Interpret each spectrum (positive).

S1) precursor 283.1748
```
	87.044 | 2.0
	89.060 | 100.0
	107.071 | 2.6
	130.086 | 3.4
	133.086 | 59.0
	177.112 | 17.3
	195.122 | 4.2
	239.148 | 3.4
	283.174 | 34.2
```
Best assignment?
Level 2: Hexaethylene glycol | C12H26O7 | [M+H]+ | O(CCOCCOCCO)CCOCCOCCO. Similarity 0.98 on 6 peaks. RT = 1251 s.
Peak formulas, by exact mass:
87.044 C4H7O2+
89.060 C4H9O2+
133.086 C6H13O3+
177.112 C8H17O4+
195.122 C8H19O5+ (loss of C4H8O2)
239.148 C10H23O6+ (loss of C2H4O)
283.174 C12H27O7+ (precursor)

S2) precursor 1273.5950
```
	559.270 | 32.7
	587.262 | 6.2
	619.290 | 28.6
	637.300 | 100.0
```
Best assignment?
Not annotated. RT = 1242 s

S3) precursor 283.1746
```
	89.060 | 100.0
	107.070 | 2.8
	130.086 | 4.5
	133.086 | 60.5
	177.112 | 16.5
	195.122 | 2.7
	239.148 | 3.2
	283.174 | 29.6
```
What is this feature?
[M+H]+, C12H26O7, OCCOCCOCCOCCOCCOCCO, Hexaethylene glycol [level 2]. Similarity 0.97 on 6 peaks. RT = 1240 s.
Peak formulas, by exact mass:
89.060 C4H9O2+
133.086 C6H13O3+
177.112 C8H17O4+
195.122 C8H19O5+ (loss of C4H8O2)
239.148 C10H23O6+ (loss of C2H4O)
283.174 C12H27O7+ (precursor)

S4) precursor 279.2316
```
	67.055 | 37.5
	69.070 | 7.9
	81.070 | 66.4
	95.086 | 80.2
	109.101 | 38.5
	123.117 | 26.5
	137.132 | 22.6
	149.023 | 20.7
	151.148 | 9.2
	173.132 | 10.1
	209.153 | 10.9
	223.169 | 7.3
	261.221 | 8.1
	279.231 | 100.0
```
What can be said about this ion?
Ion formula C18H31O2+; adduct and structure open. RT = 1244 s.
Peak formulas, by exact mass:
67.055 C5H7+
69.070 C5H9+
81.070 C6H9+
95.086 C7H11+
109.101 C8H13+
123.117 C9H15+
137.132 C10H17+
151.148 C11H19+
209.153 C13H21O2+ (loss of C5H10)
223.169 C14H23O2+ (loss of C4H8)
261.221 C18H29O+ (loss of H2O)
279.231 C18H31O2+ (precursor)

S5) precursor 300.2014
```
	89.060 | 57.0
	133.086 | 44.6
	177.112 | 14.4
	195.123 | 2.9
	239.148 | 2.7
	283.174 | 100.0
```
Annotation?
[M+NH4]+ of C12H26O7: Hexaethylene glycol, OCCOCCOCCOCCOCCOCCO. Likely class: Organooxygen compounds. RT = 1236 s.
Chance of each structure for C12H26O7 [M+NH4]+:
Hexaethylene glycol, OCCOCCOCCOCCOCCOCCO, p=0.94
other, p=0.06
Peak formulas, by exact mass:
89.060 C4H9O2+
133.086 C6H13O3+
283.174 C12H27O7+ (loss of NH3)

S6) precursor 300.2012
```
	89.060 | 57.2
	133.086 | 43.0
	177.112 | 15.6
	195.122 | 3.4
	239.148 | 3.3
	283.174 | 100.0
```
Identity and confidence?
[M+NH4]+ of C12H26O7: Hexaethylene glycol, OCCOCCOCCOCCOCCOCCO. Likely class: Organooxygen compounds. RT = 1248 s.
Chance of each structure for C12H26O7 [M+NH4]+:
Hexaethylene glycol, OCCOCCOCCOCCOCCOCCO, p=0.94
other, p=0.06
Peak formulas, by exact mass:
89.060 C4H9O2+
133.086 C6H13O3+
283.174 C12H27O7+ (loss of NH3)

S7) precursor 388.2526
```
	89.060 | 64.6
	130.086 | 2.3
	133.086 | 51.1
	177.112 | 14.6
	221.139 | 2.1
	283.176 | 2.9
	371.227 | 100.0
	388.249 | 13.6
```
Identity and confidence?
[M+NH4]+ of C16H34O9: Octaethylene glycol, OCCOCCOCCOCCOCCOCCOCCOCCO. RT = 1243 s.
Chance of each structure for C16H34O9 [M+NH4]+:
Octaethylene glycol, OCCOCCOCCOCCOCCOCCOCCOCCO, p=0.92
other, p=0.08
Peak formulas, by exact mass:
89.060 C4H9O2+
133.086 C6H13O3+
177.112 C8H17O4+
371.227 C16H35O9+ (loss of NH3)

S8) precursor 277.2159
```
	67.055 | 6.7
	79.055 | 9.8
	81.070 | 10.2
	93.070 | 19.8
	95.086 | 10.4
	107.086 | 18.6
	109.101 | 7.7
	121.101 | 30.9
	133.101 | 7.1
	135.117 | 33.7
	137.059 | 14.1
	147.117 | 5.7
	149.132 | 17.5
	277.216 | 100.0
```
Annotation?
Ion formula C18H29O2+; adduct and structure open. RT = 1245 s.
Peak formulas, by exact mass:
67.055 C5H7+
79.055 C6H7+
81.070 C6H9+
93.070 C7H9+
95.086 C7H11+
107.086 C8H11+
109.101 C8H13+
121.101 C9H13+
133.101 C10H13+
135.117 C10H15+
137.059 C8H9O2+
147.117 C11H15+
149.132 C11H17+
277.216 C18H29O2+ (precursor)

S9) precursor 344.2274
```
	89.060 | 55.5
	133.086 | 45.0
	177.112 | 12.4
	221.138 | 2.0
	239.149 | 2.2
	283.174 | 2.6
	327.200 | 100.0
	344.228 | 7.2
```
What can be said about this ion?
[M+NH4]+ of C14H30O8: heptaethylene glycol, OCCOCCOCCOCCOCCOCCOCCO. Likely class: Organooxygen compounds. RT = 1247 s.
Chance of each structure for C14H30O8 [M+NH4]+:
heptaethylene glycol, OCCOCCOCCOCCOCCOCCOCCO, p=0.94
other, p=0.06
Peak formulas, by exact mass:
89.060 C4H9O2+
133.086 C6H13O3+
177.112 C8H17O4+
327.200 C14H31O8+ (loss of NH3)
344.228 C14H34NO8+ (precursor)

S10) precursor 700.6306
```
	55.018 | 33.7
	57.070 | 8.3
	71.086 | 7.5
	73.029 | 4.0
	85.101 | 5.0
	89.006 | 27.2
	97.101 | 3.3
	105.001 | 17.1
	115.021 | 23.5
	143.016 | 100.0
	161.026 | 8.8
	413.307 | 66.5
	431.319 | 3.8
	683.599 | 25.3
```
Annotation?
Not annotated. RT = 1253 s

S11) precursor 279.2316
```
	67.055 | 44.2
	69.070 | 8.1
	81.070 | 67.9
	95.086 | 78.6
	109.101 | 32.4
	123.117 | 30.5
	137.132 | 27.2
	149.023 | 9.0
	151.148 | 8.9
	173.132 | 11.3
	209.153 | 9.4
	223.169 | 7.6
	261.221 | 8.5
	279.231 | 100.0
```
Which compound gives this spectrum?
Ion formula C18H31O2+; adduct and structure open. Likely class: Fatty Acyls. RT = 1256 s.
Peak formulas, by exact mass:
67.055 C5H7+
69.070 C5H9+
81.070 C6H9+
95.086 C7H11+
109.101 C8H13+
123.117 C9H15+
137.132 C10H17+
151.148 C11H19+
209.153 C13H21O2+ (loss of C5H10)
223.169 C14H23O2+ (loss of C4H8)
261.221 C18H29O+ (loss of H2O)
279.231 C18H31O2+ (precursor)

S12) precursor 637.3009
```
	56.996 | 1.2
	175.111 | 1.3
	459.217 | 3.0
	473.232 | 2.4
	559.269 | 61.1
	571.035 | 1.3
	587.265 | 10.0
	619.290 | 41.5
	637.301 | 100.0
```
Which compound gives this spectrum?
Ion C37H41N4O6+, likely [M+H]+ of C37H40N4O6; structure open. Likely class: Tetrapyrroles and derivatives. RT = 1239 s.
Peak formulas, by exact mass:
559.269 C35H35N4O3+ (loss of C2H6O3)
587.265 C36H35N4O4+ (loss of CH6O2)
619.290 C37H39N4O5+ (loss of H2O)
637.301 C37H41N4O6+ (precursor)

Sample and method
Sample origin: Solanum asperum
Acquired on: Q Exactive Plus
Preparation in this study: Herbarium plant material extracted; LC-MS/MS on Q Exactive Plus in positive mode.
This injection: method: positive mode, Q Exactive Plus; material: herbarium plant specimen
Title: RFA Herbarium Solanum samples 2018
MassIVE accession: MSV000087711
